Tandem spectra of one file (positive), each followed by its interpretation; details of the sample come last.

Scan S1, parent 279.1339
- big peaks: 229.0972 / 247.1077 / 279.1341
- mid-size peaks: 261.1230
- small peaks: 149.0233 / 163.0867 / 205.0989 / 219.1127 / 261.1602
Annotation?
Ion formula C14H19N2O4+; adduct and structure open. Estimated probability 0.99. RT = 220 s.
Peaks:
- m/z 279.1341 precursor
- m/z 261.1230 C14H17N2O3+ loss of H2O
- m/z 247.1077 C13H15N2O3+ loss of CH4O
- m/z 229.0972 C13H13N2O2+ loss of CH6O2
- m/z 163.0867 C9H11N2O+
- m/z 149.0233 C8H5O3+

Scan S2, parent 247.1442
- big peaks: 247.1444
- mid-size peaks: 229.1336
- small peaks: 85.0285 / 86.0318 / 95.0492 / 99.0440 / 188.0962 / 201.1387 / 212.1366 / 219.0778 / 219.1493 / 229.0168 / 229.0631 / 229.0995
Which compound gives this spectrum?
Ion formula C14H19N2O2+; adduct and structure open. Estimated probability 0.98. RT = 208 s.
Peaks:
- m/z 247.1444 precursor
- m/z 229.1336 C14H17N2O+ loss of H2O
- m/z 219.1493 C13H19N2O+ loss of CO
- m/z 201.1387 C13H17N2+ loss of CH2O2
- m/z 99.0440 C5H7O2+
- m/z 85.0285 C4H5O2+

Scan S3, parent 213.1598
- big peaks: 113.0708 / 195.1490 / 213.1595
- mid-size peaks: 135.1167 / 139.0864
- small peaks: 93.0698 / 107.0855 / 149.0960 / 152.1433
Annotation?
Ion formula C11H21N2O2+; adduct and structure open. Estimated probability 1.00. RT = 231 s.
Peaks:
- m/z 213.1595 precursor
- m/z 195.1490 C11H19N2O+ loss of H2O
- m/z 152.1433 C10H18N+ loss of CH3NO2
- m/z 139.0864 C7H11N2O+ loss of C4H10O
- m/z 135.1167 C10H15+ loss of CH6N2O2
- m/z 113.0708 C5H9N2O+
- m/z 107.0855 C8H11+
- m/z 93.0698 C7H9+

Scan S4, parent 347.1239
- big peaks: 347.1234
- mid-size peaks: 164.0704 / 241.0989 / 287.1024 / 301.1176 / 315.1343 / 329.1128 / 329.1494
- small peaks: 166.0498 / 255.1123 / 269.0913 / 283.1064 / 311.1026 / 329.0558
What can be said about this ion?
Ion formula C17H19N2O6+; adduct and structure open. Estimated probability 0.99. RT = 227 s.
Peaks:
- m/z 347.1234 precursor
- m/z 329.1128 C17H17N2O5+ loss of H2O
- m/z 311.1026 C17H15N2O4+ loss of 2 H2O
- m/z 301.1176 C16H17N2O4+ loss of CH2O2
- m/z 287.1024 C15H15N2O4+ loss of C2H4O2
- m/z 269.0913 C15H13N2O3+ loss of C2H6O3
- m/z 255.1123 C15H15N2O2+ loss of C2H4O4
- m/z 166.0498 C8H8NO3+
- m/z 164.0704 C9H10NO2+

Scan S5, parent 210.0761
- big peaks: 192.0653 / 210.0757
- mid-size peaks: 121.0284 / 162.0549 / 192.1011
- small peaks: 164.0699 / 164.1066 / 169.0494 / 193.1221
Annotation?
Ion C10H12NO4+, likely [M+H]+ of C10H11NO4; structure open. Estimated probability 0.76. RT = 210 s.
Peaks:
- m/z 210.0757 precursor
- m/z 192.0653 C10H10NO3+ loss of H2O
- m/z 169.0494 C8H9O4+ loss of C2H3N
- m/z 162.0549 C9H8NO2+ loss of CH4O2
- m/z 121.0284 C7H5O2+ loss of C3H7NO2

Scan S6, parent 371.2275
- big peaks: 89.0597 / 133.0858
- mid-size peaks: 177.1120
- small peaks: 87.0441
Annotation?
C16H34O9, seen as [M+H]+; assigned to Octaethylene glycol, OCCOCCOCCOCCOCCOCCOCCOCCO. Likely class: Organooxygen compounds. Estimated probability 0.92. RT = 216 s.
Structure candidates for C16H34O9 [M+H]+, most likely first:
- 92% Octaethylene glycol, OCCOCCOCCOCCOCCOCCOCCOCCO
- 8% not listed
Peaks:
- m/z 177.1120 C8H17O4+ from *CCOCCOCCOCCO
- m/z 89.0597 C4H9O2+ from *CCOCCO

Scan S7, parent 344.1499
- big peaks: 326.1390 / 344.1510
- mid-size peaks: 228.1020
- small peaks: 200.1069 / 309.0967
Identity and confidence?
Tentative composition C19H22NO5+. Estimated probability 0.53. RT = 228 s.
Peaks:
- m/z 344.1510 precursor
- m/z 326.1390 C19H20NO4+ loss of H2O
- m/z 228.1020 C14H14NO2+
- m/z 200.1069 C13H14NO+

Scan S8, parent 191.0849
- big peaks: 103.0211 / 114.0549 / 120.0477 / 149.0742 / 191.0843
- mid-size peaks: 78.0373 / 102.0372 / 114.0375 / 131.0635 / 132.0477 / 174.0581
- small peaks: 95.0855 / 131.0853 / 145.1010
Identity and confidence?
Ion formula C7H15N2O2S+; adduct and structure open. Likely class: Carboxylic acids and derivatives. Estimated probability 1.00. RT = 226 s.
Peaks:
- m/z 191.0843 precursor
- m/z 174.0581 C7H12NO2S+ loss of NH3
- m/z 149.0742 C5H13N2OS+ loss of C2H2O
- m/z 132.0477 C5H10NOS+ loss of C2H5NO
- m/z 131.0635 C5H11N2S+ loss of C2H4O2
- m/z 120.0477 C4H10NOS+ loss of C3H5NO
- m/z 114.0549 C5H8NO2+ loss of C2H7NS
- m/z 114.0375 C5H8NS+ loss of C2H7NO2
- m/z 103.0211 C4H7OS+ loss of C3H8N2O
- m/z 102.0372 C4H8NS+ loss of C3H7NO2
- m/z 95.0855 C7H11+ loss of H4N2O2S
- m/z 78.0373 C2H8NS+

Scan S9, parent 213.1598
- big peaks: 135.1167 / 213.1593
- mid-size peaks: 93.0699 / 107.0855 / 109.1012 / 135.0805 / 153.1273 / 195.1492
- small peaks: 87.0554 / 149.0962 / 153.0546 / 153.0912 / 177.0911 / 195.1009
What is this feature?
Ion formula C11H21N2O2+; adduct and structure open. Estimated probability 0.99. RT = 200 s.
Peaks:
- m/z 213.1593 precursor
- m/z 195.1492 C11H19N2O+ loss of H2O
- m/z 153.1273 C10H17O+ loss of CH4N2O
- m/z 153.0912 C9H13O2+ loss of C2H8N2
- m/z 149.0962 C10H13O+ loss of CH8N2O
- m/z 135.1167 C10H15+ loss of CH6N2O2
- m/z 109.1012 C8H13+
- m/z 107.0855 C8H11+
- m/z 93.0699 C7H9+
- m/z 87.0554 C3H7N2O+

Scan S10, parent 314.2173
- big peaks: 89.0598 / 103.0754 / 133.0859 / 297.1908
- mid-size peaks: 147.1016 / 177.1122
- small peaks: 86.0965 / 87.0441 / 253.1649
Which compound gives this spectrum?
Ion C13H32NO7+, likely [M+NH4]+ of C13H28O7; structure open. Estimated probability 0.98. RT = 221 s.
Structure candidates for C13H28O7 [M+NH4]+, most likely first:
- 46% hexaethylene glycol monomethyl ether, COCCOCCOCCOCCOCCOCCO
- 54% not listed
Peaks:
- m/z 297.1908 C13H29O7+ loss of NH3
- m/z 147.1016 C7H15O3+
- m/z 103.0754 C5H11O2+
- m/z 89.0598 C4H9O2+

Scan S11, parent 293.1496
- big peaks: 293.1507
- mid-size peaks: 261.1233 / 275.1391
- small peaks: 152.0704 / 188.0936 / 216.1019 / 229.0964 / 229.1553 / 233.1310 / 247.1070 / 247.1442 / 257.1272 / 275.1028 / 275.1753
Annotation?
Ion formula C15H21N2O4+; adduct and structure open. Estimated probability 0.99. RT = 223 s.
Peaks:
- m/z 293.1507 precursor
- m/z 275.1391 C15H19N2O3+ loss of H2O
- m/z 261.1233 C14H17N2O3+ loss of CH4O
- m/z 247.1442 C14H19N2O2+ loss of CH2O2
- m/z 247.1070 C13H15N2O3+ loss of C2H6O
- m/z 229.0964 C13H13N2O2+ loss of C2H8O2
- m/z 216.1019 C13H14NO2+ loss of C2H7NO2
- m/z 152.0704 C8H10NO2+

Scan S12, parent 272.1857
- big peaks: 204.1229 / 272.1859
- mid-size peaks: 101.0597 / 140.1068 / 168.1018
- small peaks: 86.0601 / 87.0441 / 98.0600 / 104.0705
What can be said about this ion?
Tentative composition C14H26NO4+. Estimated probability 0.80. RT = 220 s.
Peaks:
- m/z 272.1859 precursor
- m/z 204.1229 C9H18NO4+ loss of C5H8
- m/z 168.1018 C9H14NO2+
- m/z 140.1068 C8H14NO+
- m/z 104.0705 C4H10NO2+
- m/z 101.0597 C5H9O2+
- m/z 98.0600 C5H8NO+
- m/z 87.0441 C4H7O2+
- m/z 86.0601 C4H8NO+

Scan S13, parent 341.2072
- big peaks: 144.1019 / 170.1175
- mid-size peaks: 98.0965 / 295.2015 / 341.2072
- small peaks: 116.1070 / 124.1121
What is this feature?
Perindoprilat, CCCC(NC(C)C(=O)N1C(C(=O)O)CC2CCCCC21)C(=O)O or a close isomer (C17H28N2O5, [M+H]+). Likely class: Carboxylic acids and derivatives. Estimated probability 0.98. RT = 233 s.
Structure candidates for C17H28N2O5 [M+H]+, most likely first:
- 98% Perindoprilat, CCCC(NC(C)C(=O)N1C(C(=O)O)CC2CCCCC21)C(=O)O
- 2% not listed
Peaks:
- m/z 341.2072 precursor
- m/z 295.2015 C16H27N2O3+ loss of CH2O2
- m/z 170.1175 C9H16NO2+
- m/z 144.1019 C7H14NO2+
- m/z 124.1121 C8H14N+
- m/z 116.1070 C6H14NO+
- m/z 98.0965 C6H12N+

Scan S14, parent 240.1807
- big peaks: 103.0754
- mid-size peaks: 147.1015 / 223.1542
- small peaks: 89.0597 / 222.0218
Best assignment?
C10H22O5, seen as [M+NH4]+; assigned to Tetraglyme, COCCOCCOCCOCCOC. Likely class: Organooxygen compounds. Estimated probability 0.97. RT = 226 s.
Structure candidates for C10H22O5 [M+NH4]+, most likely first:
- 97% Tetraglyme, COCCOCCOCCOCCOC
- 3% not listed
Peaks:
- m/z 223.1542 C10H23O5+ loss of NH3
- m/z 147.1015 C7H15O3+ from *CCOCCOCCOC
- m/z 103.0754 C5H11O2+ from *CCOCCOC

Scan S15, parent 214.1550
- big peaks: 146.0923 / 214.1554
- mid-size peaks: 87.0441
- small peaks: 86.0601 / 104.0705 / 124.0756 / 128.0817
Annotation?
Ion C10H20N3O2+, likely [M+H]+ of C10H19N3O2; structure open. Estimated probability 0.98. RT = 236 s.
Structure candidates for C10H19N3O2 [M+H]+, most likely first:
- 21% CC(C)=CCNC(N)=NCCCC(=O)O
- 10% N-(3-carboxypropyl)-N-(3-methyl-2-butenyl) guanidine, CC(C)=CCN(CCCC(=O)O)C(=N)N
- 6% CC(C)=CCOC(=O)CCCN=C(N)N (in silico)
- 63% not listed
Peaks:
- m/z 214.1554 precursor
- m/z 146.0923 C5H12N3O2+ loss of C5H8
- m/z 128.0817 C5H10N3O+ loss of C5H10O
- m/z 124.0756 C7H10NO+ loss of C3H10N2O
- m/z 104.0705 C4H10NO2+
- m/z 87.0441 C4H7O2+
- m/z 86.0601 C4H8NO+

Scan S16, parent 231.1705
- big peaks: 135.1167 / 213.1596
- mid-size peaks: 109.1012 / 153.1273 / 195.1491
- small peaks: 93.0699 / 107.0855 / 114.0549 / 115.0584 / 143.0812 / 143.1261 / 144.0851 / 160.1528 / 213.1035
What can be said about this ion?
Ion C11H23N2O3+, likely [M+H]+ of C11H22N2O3; structure open. Estimated probability 0.82. RT = 201 s.
Peaks:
- m/z 213.1596 C11H21N2O2+ loss of H2O
- m/z 195.1491 C11H19N2O+ loss of 2 H2O
- m/z 153.1273 C10H17O+ loss of CH6N2O2
- m/z 143.0812 C6H11N2O2+ loss of C5H12O
- m/z 135.1167 C10H15+ loss of CH8N2O3
- m/z 114.0549 C5H8NO2+
- m/z 109.1012 C8H13+
- m/z 107.0855 C8H11+
- m/z 93.0699 C7H9+

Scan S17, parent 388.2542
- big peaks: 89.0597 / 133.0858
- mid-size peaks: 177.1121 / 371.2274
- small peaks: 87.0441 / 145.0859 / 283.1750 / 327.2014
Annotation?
C16H34O9, seen as [M+NH4]+; assigned to Octaethylene glycol, OCCOCCOCCOCCOCCOCCOCCOCCO. Estimated probability 0.91. RT = 218 s.
Structure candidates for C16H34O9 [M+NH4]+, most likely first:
- 91% Octaethylene glycol, OCCOCCOCCOCCOCCOCCOCCOCCO
- 9% not listed
Peaks:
- m/z 371.2274 C16H35O9+ loss of NH3
- m/z 283.1750 C12H27O7+ from *OCCOCCOCCOCCOCCOCCO
- m/z 177.1121 C8H17O4+ from *CCOCCOCCOCCO
- m/z 89.0597 C4H9O2+ from *CCOCCO
- m/z 87.0441 C4H7O2+

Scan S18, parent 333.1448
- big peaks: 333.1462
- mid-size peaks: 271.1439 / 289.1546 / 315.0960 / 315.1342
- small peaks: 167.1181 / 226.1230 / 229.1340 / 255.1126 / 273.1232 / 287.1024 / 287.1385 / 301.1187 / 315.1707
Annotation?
Tentative composition C17H21N2O5+. Estimated probability 0.61. RT = 225 s.
Peaks:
- m/z 333.1462 precursor
- m/z 315.1342 C17H19N2O4+ loss of H2O
- m/z 301.1187 C16H17N2O4+ loss of CH4O
- m/z 289.1546 C16H21N2O3+ loss of CO2
- m/z 287.1385 C16H19N2O3+ loss of CH2O2
- m/z 287.1024 C15H15N2O4+ loss of C2H6O
- m/z 273.1232 C15H17N2O3+ loss of C2H4O2
- m/z 271.1439 C16H19N2O2+ loss of CH2O3
- m/z 255.1126 C15H15N2O2+ loss of C2H6O3
- m/z 229.1340 C14H17N2O+
- m/z 226.1230 C15H16NO+
- m/z 167.1181 C9H15N2O+

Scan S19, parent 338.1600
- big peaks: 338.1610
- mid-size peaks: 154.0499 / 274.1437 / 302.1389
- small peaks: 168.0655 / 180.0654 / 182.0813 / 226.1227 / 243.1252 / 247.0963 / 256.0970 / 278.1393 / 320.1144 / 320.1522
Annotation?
Ion C17H24NO6+, likely [M+H]+ of C17H23NO6; structure open. Estimated probability 0.94. RT = 213 s.
Peaks:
- m/z 338.1610 precursor
- m/z 302.1389 C17H20NO4+ loss of 2 H2O
- m/z 278.1393 C15H20NO4+ loss of C2H4O2
- m/z 274.1437 C16H20NO3+ loss of CH2O2 + H2O
- m/z 256.0970 C15H14NO3+ loss of C2H10O3
- m/z 247.0963 C14H15O4+ loss of C3H9NO2
- m/z 243.1252 C15H17NO2+•
- m/z 226.1227 C15H16NO+
- m/z 182.0813 C9H12NO3+
- m/z 180.0654 C9H10NO3+
- m/z 168.0655 C8H10NO3+
- m/z 154.0499 C7H8NO3+

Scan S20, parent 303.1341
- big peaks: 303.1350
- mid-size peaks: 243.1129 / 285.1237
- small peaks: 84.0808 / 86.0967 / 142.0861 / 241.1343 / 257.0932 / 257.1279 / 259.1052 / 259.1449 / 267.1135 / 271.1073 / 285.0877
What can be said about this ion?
Ion formula C16H19N2O4+; adduct and structure open. Estimated probability 0.99. RT = 196 s.
Peaks:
- m/z 303.1350 precursor
- m/z 285.1237 C16H17N2O3+ loss of H2O
- m/z 271.1073 C15H15N2O3+ loss of CH4O
- m/z 267.1135 C16H15N2O2+ loss of 2 H2O
- m/z 259.1449 C15H19N2O2+ loss of CO2
- m/z 257.1279 C15H17N2O2+ loss of CH2O2
- m/z 243.1129 C14H15N2O2+ loss of C2H4O2
- m/z 241.1343 C15H17N2O+ loss of CH2O3
- m/z 142.0861 C7H12NO2+
- m/z 86.0967 C5H12N+
- m/z 84.0808 C5H10N+

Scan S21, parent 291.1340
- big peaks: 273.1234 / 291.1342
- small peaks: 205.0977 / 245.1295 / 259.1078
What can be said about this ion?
Ion formula C15H19N2O4+; adduct and structure open. Estimated probability 0.99. RT = 230 s.
Peaks:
- m/z 291.1342 precursor
- m/z 273.1234 C15H17N2O3+ loss of H2O
- m/z 259.1078 C14H15N2O3+ loss of CH4O
- m/z 205.0977 C11H13N2O2+ loss of C4H6O2

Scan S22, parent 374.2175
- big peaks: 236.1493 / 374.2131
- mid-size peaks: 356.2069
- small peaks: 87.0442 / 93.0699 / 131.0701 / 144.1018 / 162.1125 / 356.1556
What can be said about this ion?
Unknown. RT = 209 s

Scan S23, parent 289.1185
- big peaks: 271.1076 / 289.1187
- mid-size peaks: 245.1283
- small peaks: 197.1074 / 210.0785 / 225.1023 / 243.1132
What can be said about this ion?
Ion formula C15H17N2O4+; adduct and structure open. Estimated probability 1.00. RT = 207 s.
Peaks:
- m/z 289.1187 precursor
- m/z 271.1076 C15H15N2O3+ loss of H2O
- m/z 245.1283 C14H17N2O2+ loss of CO2
- m/z 243.1132 C14H15N2O2+ loss of CH2O2
- m/z 197.1074 C13H13N2+ loss of C2H4O4

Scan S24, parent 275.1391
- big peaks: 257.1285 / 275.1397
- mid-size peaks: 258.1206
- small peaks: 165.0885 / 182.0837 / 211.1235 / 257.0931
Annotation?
Ion formula C15H19N2O3+; adduct and structure open. Estimated probability 0.97. RT = 224 s.
Peaks:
- m/z 275.1397 precursor
- m/z 257.1285 C15H17N2O2+ loss of H2O

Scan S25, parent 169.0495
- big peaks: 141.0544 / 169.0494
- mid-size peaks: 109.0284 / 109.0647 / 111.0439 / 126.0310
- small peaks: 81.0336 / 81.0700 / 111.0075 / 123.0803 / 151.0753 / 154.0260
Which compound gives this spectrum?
Ion formula C8H9O4+; adduct and structure open. Estimated probability 1.00. RT = 202 s.
Peaks:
- m/z 169.0494 precursor
- m/z 141.0544 C7H9O3+ loss of CO
- m/z 126.0310 C6H6O3+•
- m/z 111.0439 C6H7O2+ loss of C2H2O2
- m/z 111.0075 C5H3O3+ loss of C3H6O
- m/z 109.0284 C6H5O2+ loss of C2H4O2
- m/z 81.0336 C5H5O+ loss of C3H4O3

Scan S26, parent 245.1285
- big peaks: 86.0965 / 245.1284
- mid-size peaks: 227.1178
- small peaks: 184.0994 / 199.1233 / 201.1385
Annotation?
Ion formula C14H17N2O2+; adduct and structure open. Estimated probability 1.00. RT = 217 s.
Peaks:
- m/z 245.1284 precursor
- m/z 227.1178 C14H15N2O+ loss of H2O
- m/z 201.1385 C13H17N2+ loss of CO2
- m/z 86.0965 C5H12N+

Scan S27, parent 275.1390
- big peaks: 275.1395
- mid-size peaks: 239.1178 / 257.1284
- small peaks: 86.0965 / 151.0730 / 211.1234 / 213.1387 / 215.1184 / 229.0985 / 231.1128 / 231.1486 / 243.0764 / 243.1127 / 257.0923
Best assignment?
Ion formula C15H19N2O3+; adduct and structure open. Estimated probability 0.94. RT = 203 s.
Peaks:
- m/z 275.1395 precursor
- m/z 257.1284 C15H17N2O2+ loss of H2O
- m/z 243.1127 C14H15N2O2+ loss of CH4O
- m/z 239.1178 C15H15N2O+ loss of 2 H2O
- m/z 231.1486 C14H19N2O+ loss of CO2
- m/z 231.1128 C13H15N2O2+ loss of C2H4O
- m/z 215.1184 C13H15N2O+ loss of C2H4O2
- m/z 213.1387 C14H17N2+ loss of CH2O3
- m/z 211.1234 C14H15N2+ loss of CH2O2 + H2O
- m/z 86.0965 C5H12N+

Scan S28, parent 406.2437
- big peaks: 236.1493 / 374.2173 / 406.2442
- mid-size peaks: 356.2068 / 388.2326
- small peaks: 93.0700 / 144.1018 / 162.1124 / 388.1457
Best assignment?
Tentative composition C19H36NO8+. Likely class: Fatty Acyls. Estimated probability 0.88. RT = 200 s.
Peaks:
- m/z 406.2442 precursor
- m/z 388.2326 C19H34NO7+ loss of H2O
- m/z 374.2173 C18H32NO7+ loss of CH4O
- m/z 356.2068 C18H30NO6+ loss of CH6O2
- m/z 236.1493 C10H22NO5+
- m/z 144.1018 C7H14NO2+

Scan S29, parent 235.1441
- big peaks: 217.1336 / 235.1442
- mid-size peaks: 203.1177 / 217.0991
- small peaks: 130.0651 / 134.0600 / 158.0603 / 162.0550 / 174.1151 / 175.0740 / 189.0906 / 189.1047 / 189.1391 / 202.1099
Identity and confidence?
Ion formula C13H19N2O2+; adduct and structure open. Estimated probability 0.98. RT = 223 s.
Peaks:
- m/z 235.1442 precursor
- m/z 217.1336 C13H17N2O+ loss of H2O
- m/z 203.1177 C12H15N2O+ loss of CH4O
- m/z 189.1391 C12H17N2+ loss of CH2O2
- m/z 162.0550 C9H8NO2+ loss of C4H11N
- m/z 134.0600 C8H8NO+
- m/z 130.0651 C9H8N+

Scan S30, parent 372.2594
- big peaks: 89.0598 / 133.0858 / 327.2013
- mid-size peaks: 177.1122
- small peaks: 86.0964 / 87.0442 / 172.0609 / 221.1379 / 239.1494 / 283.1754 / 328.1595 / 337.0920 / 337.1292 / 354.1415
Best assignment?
Ion C16H38NO8+, likely [M+NH4]+ of C16H34O8; structure open. Estimated probability 0.94. RT = 197 s.
Structure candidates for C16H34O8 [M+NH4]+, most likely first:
- 20% CCOCCOCCOCCOCCOCCOCCOCCO
- 80% not listed
Peaks:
- m/z 327.2013 C14H31O8+ loss of C2H7N
- m/z 283.1754 C12H27O7+ loss of C4H11NO
- m/z 239.1494 C10H23O6+
- m/z 177.1122 C8H17O4+
- m/z 172.0609 C7H10NO4+
- m/z 89.0598 C4H9O2+
- m/z 87.0442 C4H7O2+

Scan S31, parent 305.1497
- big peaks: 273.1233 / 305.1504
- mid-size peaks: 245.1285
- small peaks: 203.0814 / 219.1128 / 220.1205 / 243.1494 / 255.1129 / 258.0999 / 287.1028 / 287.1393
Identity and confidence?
Ion formula C16H21N2O4+; adduct and structure open. Estimated probability 1.00. RT = 208 s.
Peaks:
- m/z 305.1504 precursor
- m/z 287.1393 C16H19N2O3+ loss of H2O
- m/z 273.1233 C15H17N2O3+ loss of CH4O
- m/z 255.1129 C15H15N2O2+ loss of CH6O2
- m/z 245.1285 C14H17N2O2+ loss of C2H4O2
- m/z 219.1128 C12H15N2O2+ loss of C4H6O2

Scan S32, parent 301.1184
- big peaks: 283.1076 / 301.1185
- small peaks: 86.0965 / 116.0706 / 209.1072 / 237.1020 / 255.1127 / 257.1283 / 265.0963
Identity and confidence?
Ion C16H17N2O4+, likely [M+H]+ of C16H16N2O4; structure open. Estimated probability 0.86. RT = 218 s.
Structure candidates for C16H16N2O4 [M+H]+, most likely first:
- 6% O=C(O)CCc1ccnc(-c2cc(CCC(=O)O)ccn2)c1
- 4% Nc1ccc(-c2ccc(N)c(CC(=O)O)c2)cc1CC(=O)O
- 90% not listed
Peaks:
- m/z 301.1185 precursor
- m/z 283.1076 C16H15N2O3+ loss of H2O
- m/z 265.0963 C16H13N2O2+ loss of 2 H2O
- m/z 257.1283 C15H17N2O2+ loss of CO2
- m/z 255.1127 C15H15N2O2+ loss of CH2O2
- m/z 237.1020 C15H13N2O+ loss of CH2O2 + H2O
- m/z 209.1072 C14H13N2+ loss of C2H4O4
- m/z 116.0706 C5H10NO2+

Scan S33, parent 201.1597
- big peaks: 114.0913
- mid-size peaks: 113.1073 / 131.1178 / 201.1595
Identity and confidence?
Ion C10H21N2O2+, likely [M+H]+ of C10H20N2O2; structure open. Estimated probability 0.98. RT = 213 s.
Peaks:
- m/z 201.1595 precursor
- m/z 131.1178 C6H15N2O+ loss of C4H6O
- m/z 114.0913 C6H12NO+ loss of C4H9NO
- m/z 113.1073 C6H13N2+ loss of C4H8O2

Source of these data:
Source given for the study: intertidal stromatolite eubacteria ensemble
Acquired on: Q Exactive
Study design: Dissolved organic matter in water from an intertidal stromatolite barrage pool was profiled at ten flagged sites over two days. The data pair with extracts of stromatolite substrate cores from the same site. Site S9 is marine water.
Run details: site: S7; material: pool water (dissolved organic matter); setting: stromatolite barrage pool; method: C18 reverse phase, positive ESI, Q Exactive
Project: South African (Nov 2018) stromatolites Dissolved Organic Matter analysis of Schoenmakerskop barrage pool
